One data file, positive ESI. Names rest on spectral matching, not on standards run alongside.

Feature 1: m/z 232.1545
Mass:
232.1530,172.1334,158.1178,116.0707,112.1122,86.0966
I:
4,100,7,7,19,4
Ion formula C11H22NO4+; adduct and structure open. Class: Carboxylic acids and derivatives. (p = 1.00). RT 4.4 min.
Annotated peaks: 232.1530 precursor; 172.1334 C9H18NO2+; 158.1178 C8H16NO2+; 116.0707 C5H10NO2+; 112.1122 C7H14N+; 86.0966 C5H12N+

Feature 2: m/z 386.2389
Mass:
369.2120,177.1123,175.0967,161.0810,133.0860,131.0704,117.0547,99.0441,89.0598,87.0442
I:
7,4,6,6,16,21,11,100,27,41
Ion C16H36NO9+, likely [M+NH4]+ of C16H32O9; structure open. (p = 1.00). RT 4.4 min.
Annotated peaks: 369.2120 C16H33O9+; 177.1123 C8H17O4+; 175.0967 C8H15O4+; 161.0810 C7H13O4+; 133.0860 C6H13O3+; 131.0704 C6H11O3+; 117.0547 C5H9O3+; 99.0441 C5H7O2+; 89.0598 C4H9O2+; 87.0442 C4H7O2+
Possible structures for C16H32O9 [M+NH4]+ (probability): COC(=O)CCOCCOCCOCCOCCOCCOCCO: 27%; other: 73%

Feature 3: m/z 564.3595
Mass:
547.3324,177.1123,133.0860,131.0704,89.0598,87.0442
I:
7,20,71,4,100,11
C24H50O13, seen as [M+NH4]+. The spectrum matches dodecaethylene glycol, OCCOCCOCCOCCOCCOCCOCCOCCOCCOCCOCCOCCO (MSI level 2). Belongs to Organic oxygen compounds / Organooxygen compounds. RT 4.4 min.
Annotated peaks: 547.3324 C24H51O13+; 177.1123 C8H17O4+; 133.0860 C6H13O3+; 131.0704 C6H11O3+; 89.0598 C4H9O2+; 87.0442 C4H7O2+

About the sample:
Source given for the study: environmental samples
Acquired on: Q Exactive
Setting: coral reef, Moorea
Material: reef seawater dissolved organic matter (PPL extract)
Extract: solid-phase extraction (PPL)
Title: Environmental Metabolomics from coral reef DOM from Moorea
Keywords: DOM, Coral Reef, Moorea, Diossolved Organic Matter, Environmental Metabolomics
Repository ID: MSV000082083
